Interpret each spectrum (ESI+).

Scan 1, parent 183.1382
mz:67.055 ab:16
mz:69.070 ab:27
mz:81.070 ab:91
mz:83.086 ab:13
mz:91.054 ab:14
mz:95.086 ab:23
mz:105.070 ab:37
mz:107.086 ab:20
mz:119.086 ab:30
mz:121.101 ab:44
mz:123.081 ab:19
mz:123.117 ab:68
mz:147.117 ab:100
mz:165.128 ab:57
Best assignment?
Ion formula C11H19O2+; adduct and structure open. Eluted at 500 s.
Assigned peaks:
67.055: C5H7+
69.070: C5H9+
81.070: C6H9+
83.086: C6H11+
91.054: C7H7+ (loss of C4H12O2)
95.086: C7H11+ (loss of C4H8O2)
105.070: C8H9+ (loss of C3H10O2)
107.086: C8H11+ (loss of C3H8O2)
119.086: C9H11+ (loss of C2H8O2)
121.101: C9H13+ (loss of C2H6O2)
123.081: C8H11O+ (loss of C3H8O)
123.117: C9H15+ (loss of C2H4O2)
147.117: C11H15+ (loss of 2 H2O)
165.128: C11H17O+ (loss of H2O)

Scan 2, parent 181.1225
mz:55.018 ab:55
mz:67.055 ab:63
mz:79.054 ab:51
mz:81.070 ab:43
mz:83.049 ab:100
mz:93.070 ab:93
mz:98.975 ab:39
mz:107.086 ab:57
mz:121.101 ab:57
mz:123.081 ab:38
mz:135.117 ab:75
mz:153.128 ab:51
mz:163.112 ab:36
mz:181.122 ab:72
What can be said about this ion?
Ion formula C11H17O2+; adduct and structure open. Eluted at 496 s.
Assigned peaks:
55.018: C3H3O+
67.055: C5H7+
79.054: C6H7+
81.070: C6H9+
83.049: C5H7O+ (loss of C6H10O)
93.070: C7H9+ (loss of C4H8O2)
107.086: C8H11+ (loss of C3H6O2)
121.101: C9H13+ (loss of C2H4O2)
123.081: C8H11O+ (loss of C3H6O)
135.117: C10H15+ (loss of CH2O2)
153.128: C10H17O+ (loss of CO)
163.112: C11H15O+ (loss of H2O)
181.122: precursor

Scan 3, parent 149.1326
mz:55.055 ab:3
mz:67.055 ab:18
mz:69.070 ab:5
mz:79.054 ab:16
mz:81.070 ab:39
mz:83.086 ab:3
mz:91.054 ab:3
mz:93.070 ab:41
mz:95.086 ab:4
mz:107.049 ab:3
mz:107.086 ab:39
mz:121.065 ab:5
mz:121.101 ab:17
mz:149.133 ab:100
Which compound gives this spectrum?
Ion formula C11H17+; adduct and structure open. Eluted at 525 s.
Assigned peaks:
55.055: C4H7+ (loss of C7H10)
67.055: C5H7+ (loss of C6H10)
69.070: C5H9+ (loss of C6H8)
79.054: C6H7+ (loss of C5H10)
81.070: C6H9+ (loss of C5H8)
83.086: C6H11+ (loss of C5H6)
91.054: C7H7+ (loss of C4H10)
93.070: C7H9+ (loss of C4H8)
95.086: C7H11+ (loss of C4H6)
107.086: C8H11+ (loss of C3H6)
121.101: C9H13+ (loss of C2H4)
149.133: precursor

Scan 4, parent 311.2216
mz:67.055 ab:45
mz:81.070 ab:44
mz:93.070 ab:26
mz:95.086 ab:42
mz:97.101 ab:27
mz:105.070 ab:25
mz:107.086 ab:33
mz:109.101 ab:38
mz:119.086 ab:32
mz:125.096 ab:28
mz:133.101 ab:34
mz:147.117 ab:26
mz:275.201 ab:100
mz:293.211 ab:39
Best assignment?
Ion formula C18H31O4+; adduct and structure open. Likely class: Fatty Acyls. May be an in-source fragment. Eluted at 517 s.
Assigned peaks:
67.055: C5H7+
81.070: C6H9+
93.070: C7H9+
95.086: C7H11+
97.101: C7H13+
105.070: C8H9+
107.086: C8H11+
109.101: C8H13+
119.086: C9H11+
125.096: C8H13O+
133.101: C10H13+
147.117: C11H15+
275.201: C18H27O2+ (loss of 2 H2O)
293.211: C18H29O3+ (loss of H2O)

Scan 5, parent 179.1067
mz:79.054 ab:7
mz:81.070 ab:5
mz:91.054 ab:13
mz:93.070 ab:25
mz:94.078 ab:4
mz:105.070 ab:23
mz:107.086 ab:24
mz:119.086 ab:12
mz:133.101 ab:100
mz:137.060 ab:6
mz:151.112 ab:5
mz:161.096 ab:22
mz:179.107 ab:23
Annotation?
C11H15O2+; most likely C11H14O2 as [M+H]+. No structure assigned. Eluted at 522 s.
Possible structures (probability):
Loliolide, CC1(C)CC(O)CC2(C)OC(=O)C=C12 as [M+H-H2O]+ (0.19)
4a,7-dimethyl-6,8a-dihydro-5H-chromen-2-one, CC1=CC2OC(=O)C=CC2(C)CC1 as [M+H]+ (0.04)
something else (0.77)
Assigned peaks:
79.054: C6H7+
81.070: C6H9+ (loss of C5H6O2)
91.054: C7H7+ (loss of C4H8O2)
93.070: C7H9+ (loss of C4H6O2)
105.070: C8H9+ (loss of C3H6O2)
107.086: C8H11+ (loss of C3H4O2)
119.086: C9H11+ (loss of C2H4O2)
133.101: C10H13+ (loss of CH2O2)
137.060: C8H9O2+ (loss of C3H6)
151.112: C10H15O+ (loss of CO)
161.096: C11H13O+ (loss of H2O)
179.107: precursor

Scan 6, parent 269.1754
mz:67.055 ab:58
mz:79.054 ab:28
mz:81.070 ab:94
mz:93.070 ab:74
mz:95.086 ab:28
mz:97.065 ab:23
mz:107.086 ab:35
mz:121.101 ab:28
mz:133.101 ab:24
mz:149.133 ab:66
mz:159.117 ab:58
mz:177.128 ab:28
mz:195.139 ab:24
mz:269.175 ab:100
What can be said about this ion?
Ion formula C15H25O4+; adduct and structure open. Eluted at 513 s.
Assigned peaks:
67.055: C5H7+
79.054: C6H7+
81.070: C6H9+
93.070: C7H9+
95.086: C7H11+
97.065: C6H9O+
107.086: C8H11+
121.101: C9H13+
133.101: C10H13+
149.133: C11H17+
159.117: C12H15+
177.128: C12H17O+ (loss of C3H8O3)
195.139: C12H19O2+ (loss of C3H6O2)
269.175: precursor

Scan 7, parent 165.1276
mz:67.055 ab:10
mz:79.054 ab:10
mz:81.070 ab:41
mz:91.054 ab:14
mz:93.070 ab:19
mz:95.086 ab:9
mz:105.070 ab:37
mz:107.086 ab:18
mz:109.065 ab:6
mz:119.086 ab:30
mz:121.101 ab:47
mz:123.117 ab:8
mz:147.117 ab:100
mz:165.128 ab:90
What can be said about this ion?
Ion formula C11H17O+; adduct and structure open. Likely class: Organooxygen compounds. Eluted at 499 s.
Assigned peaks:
67.055: C5H7+ (loss of C6H10O)
79.054: C6H7+ (loss of C5H10O)
81.070: C6H9+ (loss of C5H8O)
91.054: C7H7+ (loss of C4H10O)
93.070: C7H9+ (loss of C4H8O)
95.086: C7H11+ (loss of C4H6O)
105.070: C8H9+ (loss of C3H8O)
107.086: C8H11+ (loss of C3H6O)
109.065: C7H9O+ (loss of C4H8)
119.086: C9H11+ (loss of C2H6O)
121.101: C9H13+ (loss of C2H4O)
123.117: C9H15+ (loss of C2H2O)
147.117: C11H15+ (loss of H2O)
165.128: precursor

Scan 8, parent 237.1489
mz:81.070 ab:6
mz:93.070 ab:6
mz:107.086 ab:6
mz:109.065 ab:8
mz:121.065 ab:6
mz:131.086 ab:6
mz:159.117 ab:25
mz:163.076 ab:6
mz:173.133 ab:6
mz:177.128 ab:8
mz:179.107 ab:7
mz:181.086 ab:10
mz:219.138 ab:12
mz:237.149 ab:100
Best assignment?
C14H21O3+; most likely C14H20O3 as [M+H]+. No structure assigned. Eluted at 499 s.
Assigned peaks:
81.070: C6H9+
93.070: C7H9+
107.086: C8H11+
109.065: C7H9O+
121.065: C8H9O+
131.086: C10H11+
159.117: C12H15+ (loss of C2H6O3)
163.076: C10H11O2+ (loss of C4H10O)
173.133: C13H17+ (loss of CH2O2 + H2O)
177.128: C12H17O+ (loss of C2H4O2)
179.107: C11H15O2+ (loss of C3H6O)
181.086: C10H13O3+ (loss of C4H8)
219.138: C14H19O2+ (loss of H2O)
237.149: precursor

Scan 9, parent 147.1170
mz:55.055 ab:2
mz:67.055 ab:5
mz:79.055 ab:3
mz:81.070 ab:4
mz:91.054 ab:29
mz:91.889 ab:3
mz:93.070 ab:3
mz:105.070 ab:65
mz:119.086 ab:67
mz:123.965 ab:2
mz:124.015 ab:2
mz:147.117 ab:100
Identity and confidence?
Ion formula C11H15+; adduct and structure open. Co-elutes with scan 7, which gives this ion as a fragment: possibly formed in the source. Eluted at 501 s.
Assigned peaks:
67.055: C5H7+ (loss of C6H8)
79.055: C6H7+ (loss of C5H8)
81.070: C6H9+ (loss of C5H6)
91.054: C7H7+ (loss of C4H8)
93.070: C7H9+ (loss of C4H6)
105.070: C8H9+ (loss of C3H6)
119.086: C9H11+ (loss of C2H4)
147.117: precursor

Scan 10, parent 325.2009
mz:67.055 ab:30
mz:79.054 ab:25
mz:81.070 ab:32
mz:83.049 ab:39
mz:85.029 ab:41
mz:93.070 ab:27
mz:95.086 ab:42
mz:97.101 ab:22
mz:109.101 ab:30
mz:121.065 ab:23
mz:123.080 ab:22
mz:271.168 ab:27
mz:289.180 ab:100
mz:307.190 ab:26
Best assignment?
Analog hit: FA 18:2;O3 | [M+H-2H2O]+ | delta +31.9898 | +O2. Ion formula C18H29O5+. The link is tentative. Eluted at 524 s.
Assigned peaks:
67.055: C5H7+
79.054: C6H7+
81.070: C6H9+
93.070: C7H9+
95.086: C7H11+
97.101: C7H13+
109.101: C8H13+
121.065: C8H9O+
123.080: C8H11O+
289.180: C18H25O3+ (loss of 2 H2O)
307.190: C18H27O4+ (loss of H2O)

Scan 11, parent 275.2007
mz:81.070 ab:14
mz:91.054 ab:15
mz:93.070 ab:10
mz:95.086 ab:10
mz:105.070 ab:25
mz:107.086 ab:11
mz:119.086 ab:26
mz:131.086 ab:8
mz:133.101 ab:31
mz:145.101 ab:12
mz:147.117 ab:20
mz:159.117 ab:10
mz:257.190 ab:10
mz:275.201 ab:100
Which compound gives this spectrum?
Ion formula C18H27O2+; adduct and structure open. Likely class: Fatty Acyls. Eluted at 526 s.
Assigned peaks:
81.070: C6H9+
91.054: C7H7+
93.070: C7H9+
95.086: C7H11+
105.070: C8H9+
107.086: C8H11+
119.086: C9H11+
131.086: C10H11+
133.101: C10H13+
145.101: C11H13+
147.117: C11H15+
159.117: C12H15+
257.190: C18H25O+ (loss of H2O)
275.201: precursor

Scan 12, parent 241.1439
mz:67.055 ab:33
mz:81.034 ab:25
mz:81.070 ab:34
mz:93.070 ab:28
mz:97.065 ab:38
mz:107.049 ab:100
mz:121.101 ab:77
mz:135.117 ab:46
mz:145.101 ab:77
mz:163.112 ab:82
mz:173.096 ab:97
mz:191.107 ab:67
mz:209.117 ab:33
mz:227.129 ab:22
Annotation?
C13H21O4+; most likely C13H20O4 as [M+H]+. No structure assigned. Eluted at 504 s.
Possible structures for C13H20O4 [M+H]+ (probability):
methyl 7-(3-hydroxy-5-oxocyclopenten-1-yl)heptanoate, COC(=O)CCCCCCC1=CC(O)CC1=O (0.19)
methyl 7-(3-oxo-6-oxabicyclo[3.1.0]hexan-2-yl)heptanoate, COC(=O)CCCCCCC1C(=O)CC2OC21 (0.03)
something else (0.78)
Assigned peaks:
67.055: C5H7+
81.034: C5H5O+
81.070: C6H9+
93.070: C7H9+
97.065: C6H9O+
107.049: C7H7O+
121.101: C9H13+
135.117: C10H15+
145.101: C11H13+ (loss of C2H8O4)
163.112: C11H15O+ (loss of C2H6O3)
173.096: C12H13O+ (loss of CH8O3)
191.107: C12H15O2+ (loss of CH6O2)
209.117: C12H17O3+ (loss of CH4O)
227.129: C12H19O4+ (loss of CH2)

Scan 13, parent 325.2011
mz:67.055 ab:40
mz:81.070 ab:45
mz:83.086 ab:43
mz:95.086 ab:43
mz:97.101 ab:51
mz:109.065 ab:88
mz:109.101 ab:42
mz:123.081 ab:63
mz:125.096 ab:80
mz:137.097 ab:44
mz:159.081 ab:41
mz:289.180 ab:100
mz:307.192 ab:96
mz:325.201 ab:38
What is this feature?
Ion formula C18H29O5+; adduct and structure open. Eluted at 501 s.
Assigned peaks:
67.055: C5H7+
81.070: C6H9+
83.086: C6H11+
95.086: C7H11+
97.101: C7H13+
109.065: C7H9O+
109.101: C8H13+
123.081: C8H11O+
125.096: C8H13O+
137.097: C9H13O+
159.081: C11H11O+
289.180: C18H25O3+ (loss of 2 H2O)
307.192: C18H27O4+ (loss of H2O)
325.201: precursor

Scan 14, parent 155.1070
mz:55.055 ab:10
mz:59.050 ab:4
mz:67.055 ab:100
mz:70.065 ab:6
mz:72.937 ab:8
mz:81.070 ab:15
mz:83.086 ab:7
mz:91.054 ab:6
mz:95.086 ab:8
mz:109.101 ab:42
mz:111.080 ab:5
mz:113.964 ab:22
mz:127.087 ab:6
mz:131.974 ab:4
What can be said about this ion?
Ion formula C9H15O2+; adduct and structure open. Eluted at 520 s.
Assigned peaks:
55.055: C4H7+
59.050: C3H7O+ (loss of C6H8O)
67.055: C5H7+ (loss of C4H8O2)
81.070: C6H9+ (loss of C3H6O2)
83.086: C6H11+ (loss of C3H4O2)
91.054: C7H7+ (loss of C2H8O2)
95.086: C7H11+ (loss of C2H4O2)
109.101: C8H13+ (loss of CH2O2)
111.080: C7H11O+ (loss of C2H4O)

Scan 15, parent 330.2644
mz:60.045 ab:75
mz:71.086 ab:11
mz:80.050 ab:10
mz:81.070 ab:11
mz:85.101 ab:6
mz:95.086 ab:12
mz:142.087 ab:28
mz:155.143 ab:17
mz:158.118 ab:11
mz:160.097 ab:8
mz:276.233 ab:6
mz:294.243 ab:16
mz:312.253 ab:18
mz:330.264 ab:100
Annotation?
C18H36NO4+; most likely C18H35NO4 as [M+H]+. No structure assigned. Eluted at 501 s.
Assigned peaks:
60.045: C2H6NO+
71.086: C5H11+
80.050: C5H6N+
81.070: C6H9+
85.101: C6H13+
95.086: C7H11+
142.087: C7H12NO2+
155.143: C10H19O+
158.118: C8H16NO2+
160.097: C7H14NO3+
276.233: C18H30NO+ (loss of 3 H2O)
294.243: C18H32NO2+ (loss of 2 H2O)
312.253: C18H34NO3+ (loss of H2O)
330.264: precursor

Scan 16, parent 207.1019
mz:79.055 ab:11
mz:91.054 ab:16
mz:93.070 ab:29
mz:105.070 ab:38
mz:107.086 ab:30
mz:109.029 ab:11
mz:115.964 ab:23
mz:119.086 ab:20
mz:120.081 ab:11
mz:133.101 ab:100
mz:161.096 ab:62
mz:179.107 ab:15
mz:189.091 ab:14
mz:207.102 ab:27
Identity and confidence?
Level 4: C12H14O3 | [M+H]+. Eluted at 520 s.
Assigned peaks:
79.055: C6H7+
91.054: C7H7+
93.070: C7H9+
105.070: C8H9+
107.086: C8H11+
109.029: C6H5O2+ (loss of C6H10O)
119.086: C9H11+ (loss of C3H4O3)
133.101: C10H13+ (loss of C2H2O3)
161.096: C11H13O+ (loss of CH2O2)
179.107: C11H15O2+ (loss of CO)
189.091: C12H13O2+ (loss of H2O)
207.102: precursor

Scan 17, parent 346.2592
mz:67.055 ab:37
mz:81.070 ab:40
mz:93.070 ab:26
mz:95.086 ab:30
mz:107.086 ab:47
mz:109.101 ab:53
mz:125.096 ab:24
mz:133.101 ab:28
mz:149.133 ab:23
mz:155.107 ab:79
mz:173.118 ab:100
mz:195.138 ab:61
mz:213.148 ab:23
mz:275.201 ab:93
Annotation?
C18H36NO5+; most likely C18H32O5 as [M+NH4]+. No structure assigned. Eluted at 522 s.
Assigned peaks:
67.055: C5H7+
81.070: C6H9+
93.070: C7H9+
95.086: C7H11+
107.086: C8H11+
109.101: C8H13+
125.096: C8H13O+
133.101: C10H13+
149.133: C11H17+
155.107: C9H15O2+
173.118: C9H17O3+
213.148: C12H21O3+
275.201: C18H27O2+ (loss of H9NO3)

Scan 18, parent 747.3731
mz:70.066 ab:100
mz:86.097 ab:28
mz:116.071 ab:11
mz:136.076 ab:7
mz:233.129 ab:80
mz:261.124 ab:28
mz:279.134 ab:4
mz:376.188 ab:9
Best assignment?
Ion formula C39H51N6O9+; adduct and structure open. Eluted at 487 s.
Assigned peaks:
70.066: C4H8N+
86.097: C5H12N+
116.071: C5H10NO2+
136.076: C8H10NO+
233.129: C13H17N2O2+
261.124: C14H17N2O3+
376.188: C19H26N3O5+

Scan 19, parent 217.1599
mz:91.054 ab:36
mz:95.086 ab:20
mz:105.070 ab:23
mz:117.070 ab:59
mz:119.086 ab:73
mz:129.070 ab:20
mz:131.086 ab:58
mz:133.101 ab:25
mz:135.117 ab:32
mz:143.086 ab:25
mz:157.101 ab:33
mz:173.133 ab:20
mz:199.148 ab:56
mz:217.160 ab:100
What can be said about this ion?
Ion formula C15H21O+; adduct and structure open. Eluted at 529 s.
Assigned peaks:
91.054: C7H7+
95.086: C7H11+
105.070: C8H9+
117.070: C9H9+
119.086: C9H11+ (loss of C6H10O)
129.070: C10H9+ (loss of C5H12O)
131.086: C10H11+ (loss of C5H10O)
133.101: C10H13+ (loss of C5H8O)
135.117: C10H15+ (loss of C5H6O)
143.086: C11H11+ (loss of C4H10O)
157.101: C12H13+ (loss of C3H8O)
173.133: C13H17+ (loss of C2H4O)
199.148: C15H19+ (loss of H2O)
217.160: precursor

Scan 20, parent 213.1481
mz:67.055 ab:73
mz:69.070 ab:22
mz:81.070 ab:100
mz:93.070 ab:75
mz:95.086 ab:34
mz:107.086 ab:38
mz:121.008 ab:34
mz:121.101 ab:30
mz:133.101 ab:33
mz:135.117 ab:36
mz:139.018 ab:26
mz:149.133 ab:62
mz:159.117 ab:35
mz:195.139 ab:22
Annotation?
Ion formula C12H21O3+; adduct and structure open. Eluted at 518 s.
Assigned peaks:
67.055: C5H7+
69.070: C5H9+
81.070: C6H9+
93.070: C7H9+
95.086: C7H11+
107.086: C8H11+
121.101: C9H13+ (loss of C3H8O3)
133.101: C10H13+ (loss of C2H8O3)
135.117: C10H15+ (loss of C2H6O3)
149.133: C11H17+ (loss of CH2O2 + H2O)
159.117: C12H15+ (loss of 3 H2O)
195.139: C12H19O2+ (loss of H2O)

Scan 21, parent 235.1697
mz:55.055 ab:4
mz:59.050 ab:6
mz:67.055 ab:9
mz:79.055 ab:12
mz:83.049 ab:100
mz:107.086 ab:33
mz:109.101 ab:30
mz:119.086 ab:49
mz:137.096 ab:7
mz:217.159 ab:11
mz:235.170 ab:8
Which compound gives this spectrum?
Ion formula C15H23O2+; adduct and structure open. Likely class: Prenol lipids. Eluted at 494 s.
Assigned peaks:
59.050: C3H7O+
67.055: C5H7+
79.055: C6H7+
83.049: C5H7O+
107.086: C8H11+
109.101: C8H13+
119.086: C9H11+
137.096: C9H13O+ (loss of C6H10O)
217.159: C15H21O+ (loss of H2O)
235.170: precursor

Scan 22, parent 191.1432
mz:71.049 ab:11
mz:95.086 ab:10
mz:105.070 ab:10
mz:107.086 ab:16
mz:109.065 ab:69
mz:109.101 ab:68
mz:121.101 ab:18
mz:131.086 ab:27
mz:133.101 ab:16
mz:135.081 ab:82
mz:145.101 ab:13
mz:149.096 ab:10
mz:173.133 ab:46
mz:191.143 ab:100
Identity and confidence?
Ion formula C13H19O+; adduct and structure open. Eluted at 485 s.
Assigned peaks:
71.049: C4H7O+
95.086: C7H11+ (loss of C6H8O)
105.070: C8H9+ (loss of C5H10O)
107.086: C8H11+ (loss of C5H8O)
109.065: C7H9O+ (loss of C6H10)
109.101: C8H13+ (loss of C5H6O)
121.101: C9H13+ (loss of C4H6O)
131.086: C10H11+ (loss of C3H8O)
133.101: C10H13+ (loss of C3H6O)
135.081: C9H11O+ (loss of C4H8)
145.101: C11H13+ (loss of C2H6O)
149.096: C10H13O+ (loss of C3H6)
173.133: C13H17+ (loss of H2O)
191.143: precursor

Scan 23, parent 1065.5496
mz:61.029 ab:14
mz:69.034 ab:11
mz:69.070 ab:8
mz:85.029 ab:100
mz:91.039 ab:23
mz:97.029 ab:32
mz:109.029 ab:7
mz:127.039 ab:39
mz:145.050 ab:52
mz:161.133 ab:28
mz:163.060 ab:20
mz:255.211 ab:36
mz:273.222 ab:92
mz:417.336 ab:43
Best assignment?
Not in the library, but it fragments like Shatavarin I (CC(CCC1(O)OC2CC3C4CCC5CC(OC6OC(CO)C(OC7OC(C)C(O)C(O)C7O)C(O)C6OC6OC(CO)C(O)C(O)C6O)CCC5(C)C4CCC3(C)C2C1C)COC1OC(CO)C(O)C(O)C1O) offset by -2.0157 = -H2. That gives C51H84O23 ([M+H]+). The formula is firmer than the structure. Eluted at 524 s.
Assigned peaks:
85.029: C4H5O2+
91.039: C3H7O3+
97.029: C5H5O2+
109.029: C6H5O2+
127.039: C6H7O3+
145.050: C6H9O4+
161.133: C12H17+
163.060: C6H11O5+
255.211: C19H27+
273.222: C19H29O+
417.336: C27H45O3+

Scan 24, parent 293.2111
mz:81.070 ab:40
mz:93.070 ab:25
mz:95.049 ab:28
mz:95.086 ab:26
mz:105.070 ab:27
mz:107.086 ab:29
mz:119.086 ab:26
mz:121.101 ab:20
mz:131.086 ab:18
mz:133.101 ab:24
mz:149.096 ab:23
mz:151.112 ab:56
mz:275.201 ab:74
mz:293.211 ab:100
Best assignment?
Ion formula C18H29O3+; adduct and structure open. Eluted at 484 s.
Assigned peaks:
81.070: C6H9+
93.070: C7H9+
95.049: C6H7O+
95.086: C7H11+
105.070: C8H9+
107.086: C8H11+
119.086: C9H11+
121.101: C9H13+
131.086: C10H11+
133.101: C10H13+
149.096: C10H13O+
151.112: C10H15O+
275.201: C18H27O2+ (loss of H2O)
293.211: precursor

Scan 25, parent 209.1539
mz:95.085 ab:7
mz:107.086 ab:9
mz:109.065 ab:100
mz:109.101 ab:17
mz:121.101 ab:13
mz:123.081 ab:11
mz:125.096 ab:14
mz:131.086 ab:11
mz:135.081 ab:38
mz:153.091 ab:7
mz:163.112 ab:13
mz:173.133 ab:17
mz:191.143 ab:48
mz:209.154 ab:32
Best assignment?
Ion formula C13H21O2+; adduct and structure open. Eluted at 485 s.
Assigned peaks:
95.085: C7H11+
107.086: C8H11+
109.065: C7H9O+
109.101: C8H13+
121.101: C9H13+ (loss of C4H8O2)
123.081: C8H11O+ (loss of C5H10O)
125.096: C8H13O+ (loss of C5H8O)
131.086: C10H11+ (loss of C3H10O2)
135.081: C9H11O+ (loss of C4H10O)
153.091: C9H13O2+ (loss of C4H8)
163.112: C11H15O+ (loss of C2H6O)
173.133: C13H17+ (loss of 2 H2O)
191.143: C13H19O+ (loss of H2O)
209.154: precursor

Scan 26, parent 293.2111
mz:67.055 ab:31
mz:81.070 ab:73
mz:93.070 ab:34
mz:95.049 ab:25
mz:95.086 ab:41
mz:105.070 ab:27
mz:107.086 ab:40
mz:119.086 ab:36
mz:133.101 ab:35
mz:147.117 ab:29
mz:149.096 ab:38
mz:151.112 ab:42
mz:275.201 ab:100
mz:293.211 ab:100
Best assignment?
Ion formula C18H29O3+; adduct and structure open. Eluted at 511 s.
Assigned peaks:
67.055: C5H7+
81.070: C6H9+
93.070: C7H9+
95.049: C6H7O+
95.086: C7H11+
105.070: C8H9+
107.086: C8H11+
119.086: C9H11+
133.101: C10H13+
147.117: C11H15+
149.096: C10H13O+
151.112: C10H15O+
275.201: C18H27O2+ (loss of H2O)
293.211: precursor

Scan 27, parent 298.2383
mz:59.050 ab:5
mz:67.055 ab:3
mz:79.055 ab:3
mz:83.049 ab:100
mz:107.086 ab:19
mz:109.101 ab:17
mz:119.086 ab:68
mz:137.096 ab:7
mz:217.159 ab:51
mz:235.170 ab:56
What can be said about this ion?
Ion formula C17H32NO3+; adduct and structure open. Eluted at 495 s.
Assigned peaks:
59.050: C3H7O+
83.049: C5H7O+
107.086: C8H11+
109.101: C8H13+
119.086: C9H11+
137.096: C9H13O+
217.159: C15H21O+ (loss of C2H11NO2)
235.170: C15H23O2+ (loss of C2H9NO)

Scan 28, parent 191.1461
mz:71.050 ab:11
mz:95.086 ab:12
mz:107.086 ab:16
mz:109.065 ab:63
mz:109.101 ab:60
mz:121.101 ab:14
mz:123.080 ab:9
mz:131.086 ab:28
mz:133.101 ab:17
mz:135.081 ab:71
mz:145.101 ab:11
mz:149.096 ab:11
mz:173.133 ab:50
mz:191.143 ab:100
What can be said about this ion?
Ion formula C13H19O+; adduct and structure open. Eluted at 485 s.
Assigned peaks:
71.050: C4H7O+
95.086: C7H11+ (loss of C6H8O)
107.086: C8H11+ (loss of C5H8O)
109.065: C7H9O+ (loss of C6H10)
109.101: C8H13+ (loss of C5H6O)
121.101: C9H13+ (loss of C4H6O)
123.080: C8H11O+ (loss of C5H8)
131.086: C10H11+ (loss of C3H8O)
133.101: C10H13+ (loss of C3H6O)
135.081: C9H11O+ (loss of C4H8)
145.101: C11H13+ (loss of C2H6O)
149.096: C10H13O+ (loss of C3H6)
173.133: C13H17+ (loss of H2O)
191.143: precursor

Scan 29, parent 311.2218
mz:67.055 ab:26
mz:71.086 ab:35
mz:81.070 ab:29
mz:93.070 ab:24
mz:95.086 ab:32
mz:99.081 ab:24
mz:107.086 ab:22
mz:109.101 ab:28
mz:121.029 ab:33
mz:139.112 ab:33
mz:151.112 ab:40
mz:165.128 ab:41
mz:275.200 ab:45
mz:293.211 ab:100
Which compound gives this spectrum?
Ion formula C18H31O4+; adduct and structure open. Eluted at 470 s.
Assigned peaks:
67.055: C5H7+
71.086: C5H11+
81.070: C6H9+
93.070: C7H9+
95.086: C7H11+
99.081: C6H11O+
107.086: C8H11+
109.101: C8H13+
121.029: C7H5O2+
139.112: C9H15O+
151.112: C10H15O+
165.128: C11H17O+
275.200: C18H27O2+ (loss of 2 H2O)
293.211: C18H29O3+ (loss of H2O)

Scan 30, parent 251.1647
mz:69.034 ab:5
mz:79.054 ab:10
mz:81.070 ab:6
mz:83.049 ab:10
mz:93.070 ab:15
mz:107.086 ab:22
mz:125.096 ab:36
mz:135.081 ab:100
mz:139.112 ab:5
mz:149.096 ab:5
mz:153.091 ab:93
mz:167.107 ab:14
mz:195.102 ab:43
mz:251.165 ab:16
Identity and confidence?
C15H23O3+; most likely C15H22O3 as [M+H]+. No structure assigned. Eluted at 513 s.
Possible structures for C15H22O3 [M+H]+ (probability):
CC(C)=CC(=O)CC(C)C1CC2OOC1C=C2C (0.19)
something else (0.81)
Assigned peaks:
69.034: C4H5O+
79.054: C6H7+
81.070: C6H9+
83.049: C5H7O+
93.070: C7H9+
107.086: C8H11+
125.096: C8H13O+
135.081: C9H11O+
139.112: C9H15O+
149.096: C10H13O+
153.091: C9H13O2+ (loss of C6H10O)
167.107: C10H15O2+ (loss of C5H8O)
195.102: C11H15O3+ (loss of C4H8)
251.165: precursor

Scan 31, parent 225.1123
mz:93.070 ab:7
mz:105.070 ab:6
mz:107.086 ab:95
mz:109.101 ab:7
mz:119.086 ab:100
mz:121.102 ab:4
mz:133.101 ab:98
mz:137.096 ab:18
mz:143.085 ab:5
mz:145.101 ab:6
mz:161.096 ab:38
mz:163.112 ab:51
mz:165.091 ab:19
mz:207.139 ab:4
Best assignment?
C12H17O4+; most likely C12H16O4 as [M+H]+. No structure assigned. Eluted at 503 s.
Assigned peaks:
93.070: C7H9+
105.070: C8H9+
107.086: C8H11+
109.101: C8H13+
119.086: C9H11+
121.102: C9H13+
133.101: C10H13+ (loss of C2H4O4)
137.096: C9H13O+ (loss of C3H4O3)
143.085: C11H11+ (loss of CH6O4)
145.101: C11H13+ (loss of CH4O4)
161.096: C11H13O+ (loss of CH2O2 + H2O)
163.112: C11H15O+ (loss of CH2O3)
165.091: C10H13O2+ (loss of C2H4O2)

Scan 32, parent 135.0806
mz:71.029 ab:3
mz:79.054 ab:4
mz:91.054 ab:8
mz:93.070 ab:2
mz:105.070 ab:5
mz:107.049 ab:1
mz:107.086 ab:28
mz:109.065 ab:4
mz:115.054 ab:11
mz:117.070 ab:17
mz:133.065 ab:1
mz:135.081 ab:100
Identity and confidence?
Ion formula C9H11O+; adduct and structure open. Eluted at 504 s.
Assigned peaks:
79.054: C6H7+ (loss of C3H4O)
91.054: C7H7+ (loss of C2H4O)
93.070: C7H9+ (loss of C2H2O)
105.070: C8H9+ (loss of CH2O)
107.086: C8H11+ (loss of CO)
109.065: C7H9O+ (loss of C2H2)
117.070: C9H9+ (loss of H2O)
135.081: precursor

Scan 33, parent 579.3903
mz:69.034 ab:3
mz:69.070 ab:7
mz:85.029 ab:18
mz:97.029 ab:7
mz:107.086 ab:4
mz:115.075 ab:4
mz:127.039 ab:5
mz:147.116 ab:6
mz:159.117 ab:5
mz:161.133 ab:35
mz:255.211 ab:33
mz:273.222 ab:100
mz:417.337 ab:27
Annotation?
Tentative: Timosaponin a1 (C33H54O8, [M+H]+), CC1CCC2(OC1)OC1CC3C4CCC5CC(OC6OC(CO)C(O)C(O)C6O)CCC5(C)C4CCC3(C)C1C2C, or a close isomer. Eluted at 525 s.
Assigned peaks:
69.070: C5H9+
85.029: C4H5O2+
97.029: C5H5O2+
107.086: C8H11+
115.075: C6H11O2+
127.039: C6H7O3+
147.116: C11H15+
159.117: C12H15+
161.133: C12H17+
255.211: C19H27+
273.222: C19H29O+

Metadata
Organism or sample type: Bacteroides thetaiotaomicron
Acquired on: Q Exactive
Medium: PSB
Time: 72 h
Strain: VPI-5482
Method: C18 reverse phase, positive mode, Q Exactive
Extract: C18 SPE, methanol-water (1:1)
Treatment: Pickles extract
Title: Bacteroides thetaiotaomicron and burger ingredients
